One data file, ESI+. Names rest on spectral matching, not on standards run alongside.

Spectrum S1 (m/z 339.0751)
136.0396  11 <C7H6NO2+>;
154.0603  15 <C6H8N3O2+>;
155.0684  114 <C6H9N3O2+•>;
156.0763  143 <C6H10N3O2+>;
184.0057  96 <C7H6NO3S+>;
198.0211  27 <C8H8NO3S+>;
202.0175  10;
218.0228  21 <C6H8N3O4S+>;
236.0344  10;
273.0973  89 <C13H13N4O3+ (loss of H2O2S)>;
293.1547  9;
296.1398  13;
321.2520  23;
339.0739  999 <precursor>
ID: Likely formula C13H14N4O5S ([M+H]+, ion C13H15N4O5S+). Retention 322 s.
Chance of each structure for C13H14N4O5S [M+H]+: 49% COc1cc(NS(=O)(=O)c2ccc(NC=O)cc2)nc(OC)n1; 6% COc1cc(OC)nc(NS(=O)(=O)c2ccc(NC=O)cc2)n1 (in silico); 45% other

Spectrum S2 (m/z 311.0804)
108.0440  72 <C6H6NO+>;
155.0688  33;
156.0111  553 <C6H6NO2S+>;
156.0763  498 <C6H10N3O2+>;
157.0145  37;
157.0802  31;
174.0217  13;
218.0227  98 <C6H8N3O4S+ (loss of C6H7N)>;
219.0262  7;
236.0332  14;
245.1029  164 <C12H13N4O2+ (loss of H2O2S)>;
246.1061  23;
311.0803  999 <precursor>
ID: Neutral formula C12H14N4O4S ([M+H]+); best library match Sulfadimethoxine, SMILES COc1cc(NS(=O)(=O)c2ccc(N)cc2)nc(OC)n1. Retention 329 s.

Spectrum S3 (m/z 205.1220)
131.0851  22 <C10H11+ (loss of C3H6O2)>;
145.0643  29 <C10H9O+ (loss of C3H8O)>;
145.1006  63 <C11H13+ (loss of C2H4O2)>;
149.0959  16 <C10H13O+ (loss of C3H4O)>;
159.0797  28 <C11H11O+ (loss of C2H6O)>;
159.1164  44 <C12H15+ (loss of CH2O2)>;
163.0749  30 <C10H11O2+ (loss of C3H6)>;
163.1113  31 <C11H15O+ (loss of C2H2O)>;
177.0544  30;
177.0904  58 <C11H13O2+ (loss of C2H4)>;
177.1268  23 <C12H17O+ (loss of CO)>;
187.0745  23;
187.1110  42 <C13H15O+ (loss of H2O)>;
205.1216  999 <precursor>
ID: Composition C13H17O2+; not identified further. Retention 332 s.

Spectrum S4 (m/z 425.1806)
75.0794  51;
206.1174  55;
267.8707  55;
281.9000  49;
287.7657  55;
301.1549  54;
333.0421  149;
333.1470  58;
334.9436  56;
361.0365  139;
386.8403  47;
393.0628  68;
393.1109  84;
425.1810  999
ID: Unknown. Retention 346 s.

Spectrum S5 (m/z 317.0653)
302.0416  168 <C15H10O7+•>;
303.0450  25;
317.0649  999 <precursor>
ID: Composition C16H13O7+; not identified further. Retention 348 s.

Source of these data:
Source given for the study: environmental samples
Acquired on: LTQ Orbitrap Elite
Method: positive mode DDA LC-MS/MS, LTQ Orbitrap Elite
Extract: PPL solid-phase extraction
Material: seawater dissolved organic matter
Setting: coastal pier, diel sampling
Title: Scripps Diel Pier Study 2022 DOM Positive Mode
